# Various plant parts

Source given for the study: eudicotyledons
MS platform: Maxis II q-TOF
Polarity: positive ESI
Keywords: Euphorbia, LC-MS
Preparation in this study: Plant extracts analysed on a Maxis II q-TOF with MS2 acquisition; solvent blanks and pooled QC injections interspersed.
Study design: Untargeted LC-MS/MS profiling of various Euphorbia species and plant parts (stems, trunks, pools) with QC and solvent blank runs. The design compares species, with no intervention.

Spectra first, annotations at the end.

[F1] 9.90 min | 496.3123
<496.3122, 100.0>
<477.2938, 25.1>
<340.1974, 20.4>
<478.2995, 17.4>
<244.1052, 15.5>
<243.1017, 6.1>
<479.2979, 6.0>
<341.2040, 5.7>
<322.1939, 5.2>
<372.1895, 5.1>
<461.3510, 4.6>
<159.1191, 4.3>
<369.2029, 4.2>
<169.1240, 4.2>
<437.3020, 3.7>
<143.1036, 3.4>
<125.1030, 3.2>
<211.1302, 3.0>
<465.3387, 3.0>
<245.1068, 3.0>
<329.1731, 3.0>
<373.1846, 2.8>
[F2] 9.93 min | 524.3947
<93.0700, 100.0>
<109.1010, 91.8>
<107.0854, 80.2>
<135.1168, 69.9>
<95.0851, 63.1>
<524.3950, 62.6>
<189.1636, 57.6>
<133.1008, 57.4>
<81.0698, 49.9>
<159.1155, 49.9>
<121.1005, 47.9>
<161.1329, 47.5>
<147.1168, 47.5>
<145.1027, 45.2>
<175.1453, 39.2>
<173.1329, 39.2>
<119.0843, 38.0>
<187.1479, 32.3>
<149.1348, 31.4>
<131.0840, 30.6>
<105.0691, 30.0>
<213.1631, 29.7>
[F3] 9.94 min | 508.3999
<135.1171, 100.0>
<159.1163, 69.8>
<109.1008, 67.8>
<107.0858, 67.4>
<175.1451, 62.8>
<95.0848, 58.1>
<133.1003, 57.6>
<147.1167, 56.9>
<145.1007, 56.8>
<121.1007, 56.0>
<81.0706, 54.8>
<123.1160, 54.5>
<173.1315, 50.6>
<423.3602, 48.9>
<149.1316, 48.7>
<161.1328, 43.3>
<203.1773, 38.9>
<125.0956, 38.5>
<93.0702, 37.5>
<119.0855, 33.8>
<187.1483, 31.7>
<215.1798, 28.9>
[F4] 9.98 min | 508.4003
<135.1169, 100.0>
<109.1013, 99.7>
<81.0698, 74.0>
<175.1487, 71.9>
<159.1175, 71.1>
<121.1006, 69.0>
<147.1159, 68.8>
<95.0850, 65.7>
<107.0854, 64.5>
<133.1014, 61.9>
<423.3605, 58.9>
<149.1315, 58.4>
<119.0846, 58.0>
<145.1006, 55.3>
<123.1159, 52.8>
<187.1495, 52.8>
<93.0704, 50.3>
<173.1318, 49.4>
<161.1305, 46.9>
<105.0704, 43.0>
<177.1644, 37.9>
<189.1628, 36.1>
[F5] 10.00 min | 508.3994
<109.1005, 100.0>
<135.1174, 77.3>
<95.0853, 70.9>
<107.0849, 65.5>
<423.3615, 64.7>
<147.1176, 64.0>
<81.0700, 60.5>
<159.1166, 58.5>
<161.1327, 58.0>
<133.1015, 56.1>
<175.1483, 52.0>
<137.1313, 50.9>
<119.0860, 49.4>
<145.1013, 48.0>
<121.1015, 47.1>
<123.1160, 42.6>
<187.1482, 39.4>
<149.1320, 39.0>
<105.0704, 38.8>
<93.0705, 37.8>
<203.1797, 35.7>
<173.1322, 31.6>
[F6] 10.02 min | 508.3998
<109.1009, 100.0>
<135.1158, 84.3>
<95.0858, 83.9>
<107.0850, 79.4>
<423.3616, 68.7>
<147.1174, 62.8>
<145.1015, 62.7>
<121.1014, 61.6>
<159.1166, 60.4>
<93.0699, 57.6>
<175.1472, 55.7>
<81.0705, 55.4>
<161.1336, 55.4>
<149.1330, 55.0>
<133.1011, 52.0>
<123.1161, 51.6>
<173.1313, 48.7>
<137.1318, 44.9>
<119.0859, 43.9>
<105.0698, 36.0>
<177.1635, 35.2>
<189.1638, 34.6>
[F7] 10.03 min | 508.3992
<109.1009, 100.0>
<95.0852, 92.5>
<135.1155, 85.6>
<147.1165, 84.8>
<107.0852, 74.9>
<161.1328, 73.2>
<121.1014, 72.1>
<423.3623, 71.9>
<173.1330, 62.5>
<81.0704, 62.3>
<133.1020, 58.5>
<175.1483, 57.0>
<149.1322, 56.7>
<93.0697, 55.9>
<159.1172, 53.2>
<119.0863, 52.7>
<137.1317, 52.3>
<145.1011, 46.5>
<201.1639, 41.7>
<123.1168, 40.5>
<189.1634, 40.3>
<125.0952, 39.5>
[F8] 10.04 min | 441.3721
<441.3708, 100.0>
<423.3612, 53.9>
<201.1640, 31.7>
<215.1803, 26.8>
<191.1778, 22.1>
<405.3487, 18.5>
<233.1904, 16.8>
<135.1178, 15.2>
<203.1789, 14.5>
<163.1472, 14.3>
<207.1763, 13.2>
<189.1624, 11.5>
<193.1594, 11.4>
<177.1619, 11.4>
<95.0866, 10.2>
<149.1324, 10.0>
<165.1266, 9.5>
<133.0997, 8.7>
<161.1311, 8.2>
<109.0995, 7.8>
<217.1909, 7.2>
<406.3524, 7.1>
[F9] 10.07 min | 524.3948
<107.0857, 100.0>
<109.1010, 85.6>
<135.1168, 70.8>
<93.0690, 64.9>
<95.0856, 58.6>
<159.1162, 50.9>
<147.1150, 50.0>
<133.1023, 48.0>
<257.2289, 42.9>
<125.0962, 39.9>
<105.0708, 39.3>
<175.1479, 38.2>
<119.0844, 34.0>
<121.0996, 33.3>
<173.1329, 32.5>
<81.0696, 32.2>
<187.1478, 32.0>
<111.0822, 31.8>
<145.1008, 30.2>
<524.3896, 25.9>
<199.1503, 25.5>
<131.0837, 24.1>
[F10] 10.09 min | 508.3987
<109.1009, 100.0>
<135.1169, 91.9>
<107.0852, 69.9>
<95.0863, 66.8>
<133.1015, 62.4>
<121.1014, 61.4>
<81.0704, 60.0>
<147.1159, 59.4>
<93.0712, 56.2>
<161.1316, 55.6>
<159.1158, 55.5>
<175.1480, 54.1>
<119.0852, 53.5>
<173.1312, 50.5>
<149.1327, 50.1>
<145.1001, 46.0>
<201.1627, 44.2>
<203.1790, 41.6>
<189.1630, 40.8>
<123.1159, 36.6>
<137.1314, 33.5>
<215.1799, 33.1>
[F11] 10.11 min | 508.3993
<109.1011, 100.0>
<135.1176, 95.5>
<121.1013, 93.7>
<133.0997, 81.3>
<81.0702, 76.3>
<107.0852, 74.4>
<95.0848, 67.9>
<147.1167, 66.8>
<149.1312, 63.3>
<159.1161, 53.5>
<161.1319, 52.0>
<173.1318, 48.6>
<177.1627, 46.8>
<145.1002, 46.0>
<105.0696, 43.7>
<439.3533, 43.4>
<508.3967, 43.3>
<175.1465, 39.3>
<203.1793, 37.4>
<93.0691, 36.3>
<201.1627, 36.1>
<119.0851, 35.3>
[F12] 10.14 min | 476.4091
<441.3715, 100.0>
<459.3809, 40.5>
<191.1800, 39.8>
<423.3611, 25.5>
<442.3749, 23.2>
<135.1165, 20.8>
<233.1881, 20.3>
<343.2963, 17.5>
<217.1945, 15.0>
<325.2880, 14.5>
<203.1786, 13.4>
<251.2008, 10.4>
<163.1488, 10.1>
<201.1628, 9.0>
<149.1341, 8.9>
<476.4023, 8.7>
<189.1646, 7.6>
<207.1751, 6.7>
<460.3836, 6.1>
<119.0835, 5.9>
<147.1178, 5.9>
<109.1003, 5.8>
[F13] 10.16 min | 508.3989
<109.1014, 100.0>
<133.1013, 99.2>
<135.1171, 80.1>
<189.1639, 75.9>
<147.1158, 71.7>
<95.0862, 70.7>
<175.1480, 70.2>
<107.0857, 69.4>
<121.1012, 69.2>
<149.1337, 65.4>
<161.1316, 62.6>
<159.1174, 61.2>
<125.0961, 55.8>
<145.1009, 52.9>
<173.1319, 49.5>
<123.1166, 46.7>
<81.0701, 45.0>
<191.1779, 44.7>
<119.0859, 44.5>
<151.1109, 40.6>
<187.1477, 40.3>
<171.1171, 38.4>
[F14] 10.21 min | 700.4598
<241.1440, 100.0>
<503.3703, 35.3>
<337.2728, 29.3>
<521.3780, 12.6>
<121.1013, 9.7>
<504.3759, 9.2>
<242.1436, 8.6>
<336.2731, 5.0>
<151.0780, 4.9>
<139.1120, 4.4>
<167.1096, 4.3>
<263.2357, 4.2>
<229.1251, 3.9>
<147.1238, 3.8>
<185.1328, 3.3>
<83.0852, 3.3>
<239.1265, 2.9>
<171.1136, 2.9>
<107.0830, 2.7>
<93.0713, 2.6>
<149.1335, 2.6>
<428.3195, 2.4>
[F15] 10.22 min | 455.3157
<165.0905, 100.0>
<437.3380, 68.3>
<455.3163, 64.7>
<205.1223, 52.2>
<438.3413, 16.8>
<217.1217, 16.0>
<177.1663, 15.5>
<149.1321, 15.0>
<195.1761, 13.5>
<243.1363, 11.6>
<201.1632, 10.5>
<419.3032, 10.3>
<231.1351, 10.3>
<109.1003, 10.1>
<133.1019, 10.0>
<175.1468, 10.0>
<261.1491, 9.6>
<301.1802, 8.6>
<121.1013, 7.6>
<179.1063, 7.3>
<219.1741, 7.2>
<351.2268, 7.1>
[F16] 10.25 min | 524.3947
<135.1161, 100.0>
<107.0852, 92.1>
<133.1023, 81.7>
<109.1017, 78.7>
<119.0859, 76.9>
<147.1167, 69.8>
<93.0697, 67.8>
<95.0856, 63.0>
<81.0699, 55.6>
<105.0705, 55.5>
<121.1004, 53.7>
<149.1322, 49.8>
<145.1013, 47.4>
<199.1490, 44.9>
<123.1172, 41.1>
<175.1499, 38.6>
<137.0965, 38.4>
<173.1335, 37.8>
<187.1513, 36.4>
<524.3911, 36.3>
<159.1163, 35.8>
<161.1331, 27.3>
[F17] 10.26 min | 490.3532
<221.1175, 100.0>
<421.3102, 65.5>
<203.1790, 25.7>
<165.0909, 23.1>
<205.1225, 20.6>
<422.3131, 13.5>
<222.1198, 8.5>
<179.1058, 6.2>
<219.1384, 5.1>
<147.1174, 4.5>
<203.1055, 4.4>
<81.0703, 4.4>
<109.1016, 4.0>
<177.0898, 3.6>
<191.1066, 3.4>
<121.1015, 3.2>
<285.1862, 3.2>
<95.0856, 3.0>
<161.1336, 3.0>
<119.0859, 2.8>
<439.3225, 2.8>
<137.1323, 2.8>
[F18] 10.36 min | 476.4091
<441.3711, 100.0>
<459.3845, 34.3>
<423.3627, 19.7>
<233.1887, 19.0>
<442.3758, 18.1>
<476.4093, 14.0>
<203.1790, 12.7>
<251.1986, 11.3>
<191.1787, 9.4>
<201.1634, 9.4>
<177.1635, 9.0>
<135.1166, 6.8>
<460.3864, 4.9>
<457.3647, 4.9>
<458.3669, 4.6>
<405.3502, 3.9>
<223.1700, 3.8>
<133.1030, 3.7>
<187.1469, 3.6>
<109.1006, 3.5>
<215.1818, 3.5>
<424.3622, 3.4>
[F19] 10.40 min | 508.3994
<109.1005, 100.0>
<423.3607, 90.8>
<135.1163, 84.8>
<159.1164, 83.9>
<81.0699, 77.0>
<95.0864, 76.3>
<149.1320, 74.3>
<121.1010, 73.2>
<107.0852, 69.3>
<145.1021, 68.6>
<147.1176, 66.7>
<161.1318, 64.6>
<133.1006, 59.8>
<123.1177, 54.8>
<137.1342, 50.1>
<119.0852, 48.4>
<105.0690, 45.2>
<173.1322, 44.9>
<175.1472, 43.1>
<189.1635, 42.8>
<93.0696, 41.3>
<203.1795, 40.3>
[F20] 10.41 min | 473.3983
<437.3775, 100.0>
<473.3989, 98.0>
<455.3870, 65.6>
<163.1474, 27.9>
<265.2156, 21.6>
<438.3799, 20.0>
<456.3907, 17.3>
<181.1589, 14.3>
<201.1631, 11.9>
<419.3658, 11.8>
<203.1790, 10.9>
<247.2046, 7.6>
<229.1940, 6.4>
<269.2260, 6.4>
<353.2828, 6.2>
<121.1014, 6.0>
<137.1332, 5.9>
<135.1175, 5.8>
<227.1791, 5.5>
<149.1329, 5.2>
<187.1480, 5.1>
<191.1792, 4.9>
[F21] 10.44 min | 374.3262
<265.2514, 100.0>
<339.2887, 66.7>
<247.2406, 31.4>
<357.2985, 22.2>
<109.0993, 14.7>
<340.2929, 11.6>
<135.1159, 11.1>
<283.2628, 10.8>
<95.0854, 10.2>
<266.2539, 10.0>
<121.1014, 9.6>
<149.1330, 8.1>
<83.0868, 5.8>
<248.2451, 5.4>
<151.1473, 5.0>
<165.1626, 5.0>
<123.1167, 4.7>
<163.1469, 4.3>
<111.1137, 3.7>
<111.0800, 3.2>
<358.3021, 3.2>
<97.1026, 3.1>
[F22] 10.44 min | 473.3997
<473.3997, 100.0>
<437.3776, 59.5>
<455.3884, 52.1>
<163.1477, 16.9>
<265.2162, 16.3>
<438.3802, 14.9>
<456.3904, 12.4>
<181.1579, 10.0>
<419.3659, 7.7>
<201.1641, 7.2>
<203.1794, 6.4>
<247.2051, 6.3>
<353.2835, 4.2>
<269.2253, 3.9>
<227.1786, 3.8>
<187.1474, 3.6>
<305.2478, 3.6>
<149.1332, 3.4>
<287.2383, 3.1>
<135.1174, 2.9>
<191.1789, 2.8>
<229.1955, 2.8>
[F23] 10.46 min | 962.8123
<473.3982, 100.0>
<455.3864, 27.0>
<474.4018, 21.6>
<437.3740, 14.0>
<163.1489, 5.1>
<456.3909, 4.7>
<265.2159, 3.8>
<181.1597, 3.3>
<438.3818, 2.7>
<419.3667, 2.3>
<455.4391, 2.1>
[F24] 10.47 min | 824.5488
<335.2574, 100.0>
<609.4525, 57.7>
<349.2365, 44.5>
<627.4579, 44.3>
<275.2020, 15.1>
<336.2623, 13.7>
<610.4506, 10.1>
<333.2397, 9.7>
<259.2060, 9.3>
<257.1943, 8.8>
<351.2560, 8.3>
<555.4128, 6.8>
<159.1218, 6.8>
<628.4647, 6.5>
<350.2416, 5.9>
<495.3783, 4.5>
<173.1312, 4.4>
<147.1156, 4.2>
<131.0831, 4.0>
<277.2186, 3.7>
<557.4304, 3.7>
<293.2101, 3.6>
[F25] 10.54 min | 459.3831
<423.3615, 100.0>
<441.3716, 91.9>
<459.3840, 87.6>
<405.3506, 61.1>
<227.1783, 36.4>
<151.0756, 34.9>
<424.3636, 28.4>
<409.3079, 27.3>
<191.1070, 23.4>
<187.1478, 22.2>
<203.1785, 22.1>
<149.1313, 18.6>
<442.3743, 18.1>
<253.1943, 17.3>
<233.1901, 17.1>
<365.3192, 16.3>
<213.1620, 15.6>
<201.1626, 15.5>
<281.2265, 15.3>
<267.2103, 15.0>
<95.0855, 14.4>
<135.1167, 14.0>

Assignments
F1 (496.3123): No annotation.
F2 (524.3947): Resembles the [M+NH4]+ spectrum of a known compound (CCC1C(O)C2C(CC(O)C3(C)C(C(C)CC(C)C(=O)O)CCC23)C2(C)CCC(O)CC12, m/z 468.3684); the precursor differs by +C3H4O. 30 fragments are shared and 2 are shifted. So [M+NH4]+ of C30H50O6. Treat the relationship as a lead only.
Peak formulas, by exact mass: 81.0698 C6H9+ | 93.0700 C7H9+ | 95.0851 C7H11+ | 105.0691 C8H9+ | 107.0854 C8H11+ | 109.1010 C8H13+ | 173.1329 C13H17+ | 187.1479 C14H19+ | 189.1636 C14H21+ | 213.1631 C16H21+ | 524.3950 C30H54NO6+ (precursor)
F3 (508.3999): C30H54NO5+; most likely C30H50O5 as [M+NH4]+. No structure assigned.
Peak formulas, by exact mass: 81.0706 C6H9+ | 93.0702 C7H9+ | 95.0848 C7H11+ | 107.0858 C8H11+ | 109.1008 C8H13+ | 119.0855 C9H11+ | 125.0956 C8H13O+ | 145.1007 C11H13+ | 173.1315 C13H17+ | 187.1483 C14H19+ | 215.1798 C16H23+
F4 (508.4003): C30H54NO5+; most likely C30H50O5 as [M+NH4]+. No structure assigned. Confidence 0.97.
Peak formulas, by exact mass: 81.0698 C6H9+ | 93.0704 C7H9+ | 95.0850 C7H11+ | 105.0704 C8H9+ | 107.0854 C8H11+ | 109.1013 C8H13+ | 119.0846 C9H11+ | 145.1006 C11H13+ | 173.1318 C13H17+ | 177.1644 C13H21+ | 189.1628 C14H21+
F5 (508.3994): C30H54NO5+; most likely C30H50O5 as [M+NH4]+. No structure assigned. Confidence 0.97.
Peak formulas, by exact mass: 81.0700 C6H9+ | 93.0705 C7H9+ | 95.0853 C7H11+ | 105.0704 C8H9+ | 107.0849 C8H11+ | 109.1005 C8H13+ | 119.0860 C9H11+ | 145.1013 C11H13+ | 173.1322 C13H17+ | 187.1482 C14H19+
F6 (508.3998): C30H54NO5+; most likely C30H50O5 as [M+NH4]+. No structure assigned. Confidence 0.96.
Peak formulas, by exact mass: 81.0705 C6H9+ | 93.0699 C7H9+ | 95.0858 C7H11+ | 105.0698 C8H9+ | 107.0850 C8H11+ | 109.1009 C8H13+ | 119.0859 C9H11+ | 137.1318 C10H17+ | 145.1015 C11H13+ | 177.1635 C13H21+ | 189.1638 C14H21+
F7 (508.3992): C30H54NO5+; most likely C30H50O5 as [M+NH4]+. No structure assigned. Confidence 0.96.
Peak formulas, by exact mass: 81.0704 C6H9+ | 93.0697 C7H9+ | 95.0852 C7H11+ | 107.0852 C8H11+ | 109.1009 C8H13+ | 119.0863 C9H11+ | 125.0952 C8H13O+ | 137.1317 C10H17+ | 145.1011 C11H13+ | 173.1330 C13H17+ | 189.1634 C14H21+ | 201.1639 C15H21+
F8 (441.3721): The ion is C30H49O2+. Confidence 1.00.
Possible structures (probability): Protopanaxatriol, CC(C)=CCCC(C)(O)C1CCC2(C)C1C(O)CC1C3(C)CCC(O)C(C)(C)C3C(O)CC12C as [M+H-2H2O]+ (25%) | Betulinaldehyde, C=C(C)C1CCC2(C=O)CCC3(C)C(CCC4C5(C)CCC(O)C(C)(C)C5CCC43C)C12 as [M+H]+ (4%) | Soyaspongenol C, CC1(C)C=CC2(C)CCC3(C)C(=CCC4C5(C)CCC(O)C(C)(CO)C5CCC43C)C2C1 as [M+H]+ (4%) | not listed (67%)
Peak formulas, by exact mass: 165.1266 C11H17O+ | 193.1594 C13H21O+ | 201.1640 C15H21+ | 215.1803 C16H23+ | 233.1904 C16H25O+ | 423.3612 C30H47O+ loss of H2O | 441.3708 C30H49O2+ (precursor)
F9 (524.3948): The ion is C30H54NO6+.
Peak formulas, by exact mass: 81.0696 C6H9+ | 93.0690 C7H9+ | 95.0856 C7H11+ | 105.0708 C8H9+ | 107.0857 C8H11+ | 109.1010 C8H13+ | 125.0962 C8H13O+ | 145.1008 C11H13+ | 173.1329 C13H17+ | 187.1478 C14H19+ | 524.3896 C30H54NO6+ (precursor)
F10 (508.3987): C30H54NO5+; most likely C30H50O5 as [M+NH4]+. No structure assigned. Confidence 0.96.
Peak formulas, by exact mass: 81.0704 C6H9+ | 95.0863 C7H11+ | 107.0852 C8H11+ | 109.1009 C8H13+ | 119.0852 C9H11+ | 189.1630 C14H21+ | 215.1799 C16H23+
F11 (508.3993): C30H54NO5+; most likely C30H50O5 as [M+NH4]+. No structure assigned. Confidence 0.96.
Peak formulas, by exact mass: 81.0702 C6H9+ | 93.0691 C7H9+ | 95.0848 C7H11+ | 105.0696 C8H9+ | 107.0852 C8H11+ | 109.1011 C8H13+ | 119.0851 C9H11+ | 145.1002 C11H13+ | 173.1318 C13H17+ | 201.1627 C15H21+ | 508.3967 C30H54NO5+ (precursor)
F12 (476.4091): C30H54NO3+; most likely C30H50O3 as [M+NH4]+. No structure assigned.
Peak formulas, by exact mass: 109.1003 C8H13+ | 189.1646 C14H21+ | 191.1800 C14H23+ | 201.1628 C15H21+ | 207.1751 C14H23O+ | 217.1945 C16H25+ | 251.2008 C16H27O2+ | 423.3611 C30H47O+ loss of 2 H2O + NH3 | 441.3715 C30H49O2+ loss of H2O + NH3
F13 (508.3989): C30H54NO5+; most likely C30H50O5 as [M+NH4]+. No structure assigned.
Peak formulas, by exact mass: 81.0701 C6H9+ | 95.0862 C7H11+ | 107.0857 C8H11+ | 109.1014 C8H13+ | 119.0859 C9H11+ | 125.0961 C8H13O+ | 145.1009 C11H13+ | 151.1109 C10H15O+ | 171.1171 C13H15+ | 173.1319 C13H17+ | 187.1477 C14H19+ | 189.1639 C14H21+
F14 (700.4598): Not annotated.
F15 (455.3157): The ion is C29H43O4+. Confidence 0.97.
Possible structures (probability): 13'-carboxy-alpha-tocotrienol, CC(=CCCC(C)=CCCC1(C)CCc2c(C)c(O)c(C)c(C)c2O1)CCC=C(C)C(=O)O as [M+H]+ (28%) | COc1cc(C)c(OC)c(CC=C(C)CC(=O)CC2(C)CCCC2(C)C(=O)CCC(C)(C)O)c1 as [M+H-H2O]+ (6%) | not listed (66%)
Peak formulas, by exact mass: 109.1003 C8H13+ | 165.0905 C10H13O2+ | 179.1063 C11H15O2+ | 201.1632 C15H21+ | 205.1223 C13H17O2+ | 217.1217 C14H17O2+ | 219.1741 C15H23O+ | 261.1491 C16H21O3+ loss of C13H22O | 301.1802 C19H25O3+ loss of C10H18O | 455.3163 C29H43O4+ (precursor)
F16 (524.3947): The ion is C30H54NO6+.
Peak formulas, by exact mass: 81.0699 C6H9+ | 93.0697 C7H9+ | 95.0856 C7H11+ | 105.0705 C8H9+ | 107.0852 C8H11+ | 109.1017 C8H13+ | 119.0859 C9H11+ | 137.0965 C9H13O+ | 145.1013 C11H13+ | 199.1490 C15H19+ | 524.3911 C30H54NO6+ (precursor)
F17 (490.3532): C29H48NO5+; most likely C29H44O5 as [M+NH4]+. No structure assigned.
Peak formulas, by exact mass: 81.0703 C6H9+ | 165.0909 C10H13O2+ | 179.1058 C11H15O2+ | 205.1225 C13H17O2+ | 219.1384 C14H19O2+ | 221.1175 C13H17O3+
F18 (476.4091): The ion is C30H54NO3+. Confidence 1.00.
Peak formulas, by exact mass: 177.1635 C13H21+ | 191.1787 C14H23+ | 201.1634 C15H21+ | 423.3627 C30H47O+ loss of 2 H2O + NH3 | 441.3711 C30H49O2+ loss of H2O + NH3 | 459.3845 C30H51O3+ loss of NH3 | 476.4093 C30H54NO3+ (precursor)
F19 (508.3994): C30H54NO5+; most likely C30H50O5 as [M+NH4]+. No structure assigned. Confidence 0.96.
Peak formulas, by exact mass: 81.0699 C6H9+ | 93.0696 C7H9+ | 95.0864 C7H11+ | 105.0690 C8H9+ | 107.0852 C8H11+ | 109.1005 C8H13+ | 119.0852 C9H11+ | 173.1322 C13H17+ | 189.1635 C14H21+
F20 (473.3983): The ion is C31H53O3+.
Peak formulas, by exact mass: 137.1332 C10H17+ | 181.1589 C12H21O+ | 187.1480 C14H19+ | 191.1792 C14H23+ | 201.1631 C15H21+ | 227.1791 C17H23+ | 229.1940 C17H25+ | 247.2046 C17H27O+ | 265.2156 C17H29O2+ | 269.2260 C20H29+ | 419.3658 C31H47+ loss of 3 H2O | 437.3775 C31H49O+ loss of 2 H2O | 455.3870 C31H51O2+ loss of H2O | 473.3989 C31H53O3+ (precursor)
F21 (374.3262): [M+NH4]+ of MG 18:1, C21H40O4.
Peak formulas, by exact mass: 95.0854 C7H11+ | 151.1473 C11H19+ | 265.2514 C18H33O+ loss of C3H11NO3 | 283.2628 C18H35O2+ loss of C3H9NO2 | 339.2887 C21H39O3+ loss of H2O + NH3 | 357.2985 C21H41O4+ loss of NH3
F22 (473.3997): The ion is C31H53O3+.
Peak formulas, by exact mass: 181.1579 C12H21O+ | 187.1474 C14H19+ | 191.1789 C14H23+ | 201.1641 C15H21+ | 227.1786 C17H23+ | 229.1955 C17H25+ | 247.2051 C17H27O+ | 265.2162 C17H29O2+ | 269.2253 C20H29+ | 305.2478 C20H33O2+ loss of C11H20O | 419.3659 C31H47+ loss of 3 H2O | 437.3776 C31H49O+ loss of 2 H2O | 455.3884 C31H51O2+ loss of H2O | 473.3997 C31H53O3+ (precursor)
F23 (962.8123): Not annotated.
F24 (824.5488): No annotation.
F25 (459.3831): The ion is C30H51O3+. Confidence 1.00.
Peak formulas, by exact mass: 95.0855 C7H11+ | 151.0756 C9H11O2+ | 187.1478 C14H19+ | 191.1070 C12H15O2+ | 227.1783 C17H23+ | 233.1901 C16H25O+ | 365.3192 C27H41+ loss of C3H10O3 | 405.3506 C30H45+ loss of 3 H2O | 423.3615 C30H47O+ loss of 2 H2O | 441.3716 C30H49O2+ loss of H2O | 459.3840 C30H51O3+ (precursor)
